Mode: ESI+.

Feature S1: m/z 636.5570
(55.055 3.8)|(69.067 3.0)|(81.069 7.9)|(83.085 21.0) C6H11+|(93.067 4.9)|(95.086 2.4)|
(109.100 9.3)|(111.074 3.4)|(119.086 2.3)|(123.085 2.2)|(125.105 2.5)|(129.069 3.0)|
(135.120 7.5)|(147.114 5.2)|(161.140 7.3)|(175.147 4.0)|(181.160 3.8)|(235.205 4.6) C16H27O+|
(241.219 4.3)|(263.236 17.2) C18H31O+|(263.292 3.1)|(265.263 8.9)|(266.816 4.9)|(319.262 3.5)|
(333.332 2.3)|(335.254 2.2)|(337.278 87.5) C24H35N+•|(337.400 4.0)|(338.280 6.7)|(339.288 100.0) C21H39O3+|
(340.311 2.9)|(340.823 3.2)|(601.516 60.2) C39H69O4+ (H2O + NH3 lost)|(601.634 4.2)|(602.542 3.4)|(619.529 5.6) C39H71O5+ (NH3 lost)
What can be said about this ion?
Composition C39H74NO5+; not identified further. Confidence 1.00. It comes off at 391 s.

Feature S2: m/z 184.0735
(41.024 3.3)|(43.040 5.8)|(44.019 4.5)|(45.032 3.5)|(56.050 4.1) C3H6N+ (C2H9O4P lost)|(60.082 8.0) C3H10N+ protonated trimethylamine|
(70.066 2.6)|(86.097 100.0) C5H12N+ (H3PO4 lost)|(98.983 40.1) H4O4P+ (C5H11N lost)|(99.129 2.5)|(125.001 70.4) C2H6O4P+ (C3H9N lost)|(153.031 3.8)
What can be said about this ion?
[M]+ of C5H15NO4P: Phosphocholine, C[N+](C)(C)CCOP(=O)([O-])O. Confidence 0.95. It comes off at 345 s.
Ranked candidates for C5H14NO4P [M]+: 0.95 Phosphocholine, C[N+](C)(C)CCOP(=O)([O-])O; 0.05 not listed

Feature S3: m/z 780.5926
(55.059 6.1)|(69.035 9.3)|(95.088 3.5)|(97.066 3.3)|(99.118 7.1)|(107.081 12.3)|
(121.105 6.0)|(123.118 9.5) C9H15+|(163.102 5.9)|(175.145 4.9)|(207.037 3.1)|(225.164 5.0) C17H21+|
(235.171 11.1) C15H23O2+|(307.298 7.1) C21H39O+|(315.273 8.1)|(389.304 100.0) C25H41O3+|(389.406 6.8)|(390.311 5.6)|
(391.249 5.2)|(391.822 3.7)|(392.289 47.8)|(392.400 4.2)|(393.293 9.6)|(399.019 5.1)|
(466.339 3.3)|(478.394 4.1)|(501.189 3.1)|(512.283 4.7)|(512.335 3.5)|(568.012 3.1)|
(639.567 11.3)|(641.555 3.9)|(664.189 3.6)|(686.443 3.1)|(721.502 6.3)|(745.385 5.2)
Identity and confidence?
Composition C45H83NO7P+; not identified further. Confidence 0.99. It comes off at 401 s.

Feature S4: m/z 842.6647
(100.019 1.6)|(100.952 1.6)|(103.074 1.7)|(125.002 5.5)|(164.178 1.6)|(184.073 100.0) C5H15NO4P+|
(184.153 2.8)|(185.080 2.0)|(211.884 1.7)|(249.069 1.9)|(290.996 1.5)|(306.673 1.6)|
(318.289 1.6)|(325.223 1.7)|(354.387 1.8)|(377.659 1.7)|(434.036 1.6)|(437.850 1.7)|
(490.739 1.7)|(512.725 1.7)|(531.552 1.9)|(570.853 2.9)|(654.234 1.6)|(662.649 4.2)|
(707.705 1.9)|(756.531 2.0)|(770.222 2.0)|(784.870 1.6)|(786.933 1.6)|(788.215 1.8)|
(842.664 87.6) C48H93NO8P+ (precursor)
What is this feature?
phosphatidylcholine; PC 40:2; C48H92NO8P; [M+H]+. Sum composition; the individual chains are not resolved. It comes off at 424 s.

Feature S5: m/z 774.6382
(86.095 6.9)|(86.122 1.4)|(98.989 2.2)|(111.086 4.8)|(120.972 5.4)|(121.013 1.6)|
(184.074 100.0) C5H15NO4P+|(184.146 6.4)|(184.182 3.4)|(185.063 2.0)|(187.200 1.1)|(194.069 1.2)|
(374.741 1.4)|(386.335 3.7)|(413.814 1.1)|(485.826 1.2)|(496.082 1.2)|(530.606 1.2)|
(545.099 1.1)|(575.222 1.2)|(613.720 1.6)|(633.527 4.3)|(663.730 1.4)|(676.772 2.7)|
(702.397 1.2)|(728.515 2.5)|(731.521 1.7)|(769.291 1.3)|(774.636 40.1) C44H89NO7P+ (precursor)
Annotation?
ether phosphatidylcholine; PC O-36:1; C44H88NO7P; [M+H]+. It comes off at 405 s.

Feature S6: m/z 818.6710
(113.095 2.0)|(141.826 1.6)|(146.984 2.4)|(147.007 1.4)|(155.870 1.5)|(156.108 3.2)|
(184.077 4.4)|(221.988 1.5)|(264.265 3.3)|(282.284 8.1)|(285.082 1.7)|(300.292 3.5)|
(356.351 5.2) C22H46NO2+|(398.385 1.4)|(428.348 1.5)|(595.978 2.3)|(602.596 3.3)|(611.584 2.0)|
(620.590 16.4) C44H76O+•|(638.610 88.3) C40H80NO4+ (C6H12O6 lost)|(638.834 2.3)|(638.921 1.6)|(639.113 1.6)|(639.613 4.4)|
(641.443 1.8)|(656.486 1.8)|(656.620 100.0) C40H82NO5+ (C6H10O5 lost)|(656.853 2.5)|(657.622 8.3)|(657.972 1.7)|
(658.885 1.7)|(712.879 2.0)|(758.568 1.5)|(759.559 6.7)|(759.639 1.5)|(800.629 1.5)
Which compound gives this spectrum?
C46H92NO10+; most likely C46H91NO10 as [M+H]+. No structure assigned. Likely class: Sphingolipids. Confidence 0.98. It comes off at 398 s.

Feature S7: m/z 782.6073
(43.055 1.7)|(57.035 1.8)|(57.071 11.0)|(71.087 10.5)|(75.050 1.1)|(85.101 4.4) C6H13+|
(113.131 1.4)|(147.116 1.6)|(155.181 2.3)|(169.195 2.1)|(193.190 1.5)|(197.220 2.2)|
(327.328 1.9)|(425.304 1.7)|(641.586 100.0) C43H77O3+ (C2H8NO4P lost)|(641.894 1.7)|(642.487 1.3)|(642.590 7.8)|
(723.477 2.5)
Annotation?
Composition C45H85NO7P+; not identified further. Confidence 1.00. It comes off at 402 s.

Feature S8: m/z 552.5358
(56.050 2.7)|(57.072 3.6)|(60.049 1.2)|(67.053 2.0)|(107.084 1.6)|(121.104 2.0)|
(137.136 3.2)|(238.254 1.5)|(250.257 3.6)|(252.269 12.6) C17H34N+|(252.918 1.6)|(264.270 100.0) C18H34N+|
(264.740 1.0)|(265.227 1.3)|(265.289 1.6)|(268.270 2.8)|(270.277 1.0)|(282.281 10.8) C18H36NO+|
(442.770 1.6)|(516.506 4.2)|(534.517 7.3)|(534.622 1.2)
What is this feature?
Cer 18:1;O2/17:0, C35H69NO3, [M+H]+; ceramide by its class-specific fragments. It comes off at 365 s.

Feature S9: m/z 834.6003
(57.069 0.8)|(71.073 1.1)|(86.097 5.3) C5H12N+|(86.121 1.3)|(118.051 0.5)|(146.982 3.1) C2H5NaO4P+|
(184.069 1.3)|(202.860 0.6)|(380.263 0.5)|(527.290 0.7)|(629.550 0.7)|(643.501 0.6)|
(649.512 0.5)|(650.135 0.5)|(650.523 0.9)|(651.530 18.6)|(651.664 1.1)|(651.760 0.6)|
(652.553 1.0)|(657.857 0.5)|(747.489 0.6)|(774.492 0.5)|(775.522 25.4)|(775.753 0.8)|
(775.931 0.7)|(776.022 0.5)|(776.525 1.8)|(788.525 1.2)|(806.074 0.7)|(815.025 0.5)|
(830.480 0.6)|(832.594 0.6)|(834.597 100.0)
Best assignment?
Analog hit: PC 36:2 | [M+Na]+ | delta +26.0157 | +C2H2. Likely C46H86NO8P, observed as [M+Na]+. The scaffold is a hypothesis. It comes off at 353 s.

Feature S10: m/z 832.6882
(85.021 1.3)|(97.916 1.3)|(183.972 1.6)|(184.070 5.8)|(184.104 2.6)|(264.273 2.6)|
(282.279 7.3) C18H36NO+|(300.290 1.7)|(301.287 1.4)|(370.362 6.2)|(370.423 2.2)|(442.394 3.4)|
(485.005 2.6)|(522.174 1.8)|(562.894 1.8)|(616.593 2.6)|(634.598 19.2)|(634.796 1.2)|
(652.623 79.3) C41H82NO4+ (C6H12O6 lost)|(652.867 2.0)|(652.926 1.8)|(652.971 2.2)|(653.505 1.5)|(653.621 5.4) C45H81O2+ (C2H13NO8 lost)|
(653.681 2.5)|(670.630 100.0) C45H82O3+•|(670.866 3.5)|(670.922 3.2)|(671.621 12.5)|(674.347 1.3)|
(700.784 3.5)|(700.845 1.7)|(773.500 1.7)|(804.634 1.7)|(814.652 2.2)|(815.717 1.5)
Which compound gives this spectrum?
C47H94NO10+; most likely C47H93NO10 as [M+H]+. No structure assigned. Likely class: Sphingolipids. Confidence 0.98. It comes off at 419 s.

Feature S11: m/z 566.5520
(55.054 1.4)|(56.052 1.8)|(60.043 1.5)|(79.053 1.1)|(81.071 1.2)|(82.066 1.4)|
(93.071 1.5)|(95.085 2.2)|(97.064 1.4)|(97.103 1.3)|(149.119 1.4)|(236.236 3.4)|
(252.270 10.2) C17H34N+|(254.243 1.4)|(264.269 100.0) C18H34N+|(265.270 2.1)|(282.280 13.2) C18H36NO+|(283.282 1.0)|
(284.296 2.3)|(518.523 3.6)|(530.529 1.4)|(548.535 5.4)
What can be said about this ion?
Level 3: Cer 18:1;O2/18:0 | C36H71NO3 | [M+H]+. Double-bond positions are not determined. It comes off at 383 s.

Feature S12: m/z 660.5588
(57.039 3.9)|(57.071 6.4) C4H9+|(67.054 4.3) C5H7+|(71.087 4.2)|(83.084 11.3)|(85.065 3.6)|
(95.084 3.9)|(97.101 4.5) C7H13+|(113.129 5.5)|(117.063 6.6)|(119.083 10.5)|(121.099 4.1)|
(123.120 6.1)|(131.087 2.5)|(133.101 3.2)|(134.104 3.8)|(149.133 5.1) C11H17+|(161.130 3.2)|
(171.115 9.8)|(175.149 4.2)|(179.174 5.0)|(185.124 4.0)|(187.149 4.9) C14H19+|(189.160 10.9)|
(195.172 3.2)|(201.164 4.1) C15H21+|(203.177 17.3)|(259.244 10.2)|(269.230 9.6)|(275.207 2.6)|
(287.234 8.7)|(303.216 5.2) C16H31O5+|(339.288 100.0) C21H39O3+|(361.271 14.7)|(625.526 15.3)|(625.599 4.2)
What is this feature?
Ion formula probably C41H74NO5+. It comes off at 384 s.

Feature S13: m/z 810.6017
(86.097 15.3) C5H12N+|(97.100 2.0)|(121.096 1.4)|(146.984 16.3) C4H4O4P+|(147.031 2.2)|(147.078 0.9)|
(147.142 0.7)|(184.073 21.5)|(184.124 2.3)|(207.989 1.4)|(334.843 0.7)|(418.466 1.2)|
(466.749 0.7)|(468.090 0.7)|(468.270 0.9)|(492.764 0.7)|(519.472 0.7)|(534.258 0.7)|
(597.418 0.8)|(605.535 1.9)|(623.416 0.8)|(627.538 17.2) C41H71O4+ (C3H15NNaO4P lost)|(627.712 1.1)|(627.755 0.8)|
(628.780 0.8)|(630.601 1.3)|(664.619 0.8)|(735.220 0.9)|(750.522 1.7)|(751.523 25.0) C41H77NaO8P+ (C3H9N lost)|
(751.768 0.7)|(752.519 3.9)|(752.681 0.8)|(760.359 1.7)|(810.598 100.0) C44H86NNaO8P+ (precursor)
Which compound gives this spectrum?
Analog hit: PC 34:1 | [M+Na]+ | delta +28.0313 | +C2H4. That gives C44H86NO8P ([M+Na]+). Treat the relationship as a lead only. It comes off at 380 s.

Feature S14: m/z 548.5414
(67.053 4.4)|(70.063 1.5)|(81.070 4.5) C6H9+|(81.090 1.1)|(89.061 1.2)|(109.101 2.5)|
(111.116 2.5)|(121.101 1.7)|(133.107 1.0)|(137.132 1.5)|(149.128 1.4)|(175.794 1.7)|
(211.194 1.6)|(236.236 7.2) C16H30N+|(252.264 15.1)|(253.277 2.3)|(264.268 100.0) C18H34N+|(264.786 1.3)|
(265.274 2.8)|(267.739 1.2)|(278.289 1.7)|(282.281 13.3) C18H36NO+|(282.335 2.4)|(284.291 4.4)|
(476.197 1.1)
What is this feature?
Level 3: Cer 18:1;O2/18:0 | C36H71NO3 | [M+H-H2O]+. Double-bond positions are not determined. It comes off at 383 s.

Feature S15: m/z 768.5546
(57.070 1.7)|(71.086 3.6) C5H11+|(97.097 1.6)|(99.119 1.8)|(120.966 10.3)|(121.001 1.8)|
(123.126 1.6)|(145.996 1.7)|(149.130 1.1)|(164.008 46.2) C2H8NNaO4P+|(164.052 5.4)|(164.124 1.3)|
(184.069 4.3)|(185.094 1.0)|(206.955 1.3)|(341.310 3.3)|(361.703 1.0)|(379.019 1.3)|
(441.252 2.3)|(441.285 1.3)|(473.149 1.3)|(526.303 1.2)|(560.904 1.1)|(605.543 15.1)|
(605.691 1.4)|(627.538 28.0)|(627.890 1.0)|(628.528 4.0)|(628.616 1.4)|(637.753 1.2)|
(643.743 1.2)|(725.510 34.1) C39H75NaO8P+ (C2H5N lost)|(725.703 1.0)|(730.205 1.3)|(734.620 1.0)|(768.549 100.0) C41H80NNaO8P+ (precursor)
Identity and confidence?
Composition C41H80NNaO8P+; not identified further. Confidence 0.97. It comes off at 386 s.

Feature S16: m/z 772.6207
(86.097 7.8) C5H12N+|(95.095 5.5)|(103.907 5.5)|(184.072 100.0) C9H12O4+•|(184.199 5.1)|(186.097 6.4)|
(189.951 3.5)|(247.231 7.9)|(252.264 3.8)|(264.272 45.1)|(270.197 4.7)|(281.264 4.7)|
(282.283 4.1)|(343.315 9.7)|(370.339 6.4)|(485.307 3.5)|(496.417 3.7)|(508.494 5.6)|
(543.129 3.9)|(562.527 7.3)|(562.569 3.6)|(562.672 4.1)|(574.554 77.8) C38H72NO2+ (C6H15O5P lost)|(575.552 11.6)|
(576.570 19.4) C38H74NO2+ (C6H13O5P lost)|(592.572 76.6)|(592.807 13.2)|(592.892 4.1)|(592.949 4.0)|(608.676 5.9)|
(709.236 5.7)|(754.619 37.3)|(754.744 4.3)|(758.596 4.6)|(760.312 3.5)|(772.615 86.3) C44H87NO7P+ (precursor)
What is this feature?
[M+H]+ of PC O-36:2, C44H86NO7P (rule-based lipid annotation). It comes off at 375 s.

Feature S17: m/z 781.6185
(44.046 2.7)|(81.067 1.2)|(83.874 0.8)|(86.097 9.2) C5H12N+|(93.072 0.9)|(95.091 2.2)|
(146.982 2.5)|(147.136 0.8)|(181.218 1.3)|(184.078 1.2)|(186.076 0.8)|(224.973 0.9)|
(387.321 0.9)|(388.292 2.1)|(389.293 1.2)|(390.274 1.1)|(390.306 0.8)|(401.279 1.3)|
(558.413 0.9)|(572.853 1.3)|(576.379 0.8)|(597.487 1.2)|(598.551 27.3)|(598.663 3.2)|
(598.781 1.0)|(624.462 0.9)|(640.569 3.3) C42H74NO3+ (CH13NNaO3P lost)|(641.556 5.7)|(722.542 68.4) C40H78NNaO6P+ (C3H9N lost)|(722.819 1.0)|
(722.951 1.5)|(723.552 3.7)|(724.009 1.0)|(724.057 0.8)|(730.158 1.0)|(781.618 100.0) C43H87N2NaO6P+ (precursor)
Which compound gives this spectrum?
[M+Na]+ of SM 38:1;O2, C43H87N2O6P. Confidence 0.94. It comes off at 369 s.

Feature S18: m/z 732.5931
(43.061 1.1)|(44.046 2.3)|(57.031 2.3)|(57.071 5.5)|(71.085 10.6) C5H11+|(85.101 13.8) C6H13+|
(99.117 2.3)|(121.103 1.3)|(125.131 1.4)|(127.147 2.3)|(141.165 1.2)|(153.116 1.4)|
(155.182 2.7)|(183.206 3.5)|(184.072 10.2) C5H15NO4P+|(308.312 1.9)|(392.308 3.3)|(425.278 1.5)|
(425.314 1.6)|(468.351 2.2)|(517.601 1.5)|(563.750 2.3)|(591.573 100.0) C39H75O3+ (C2H8NO4P lost)|(591.763 2.8)|
(591.859 1.3)|(591.990 1.1)|(592.038 1.2)|(592.383 1.0)|(592.568 7.4) C38H74NO3+ (C3H9O4P lost)
Annotation?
Composition C41H83NO7P+; not identified further. Confidence 0.98. It comes off at 411 s.

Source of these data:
Organism: Canis lupus familiaris
Study design: Primary metabolites were profiled in dog gastrointestinal tract contents from four sites: duodenum, ileum, colon and rectum. Samples came from six dogs euthanized for unrelated reasons.
This injection: method: LC-QTOF CSH column, positive mode, MS/MS; material: duodenum contents (pooled)
Dataset: Metabolomics Workbench ST000328 - GNPS - Primary metabolites at different points along dog gastrointestinal tract (CSH chromatography)
Tags: Metabolomics Workbench, ST000328, Metabolomics
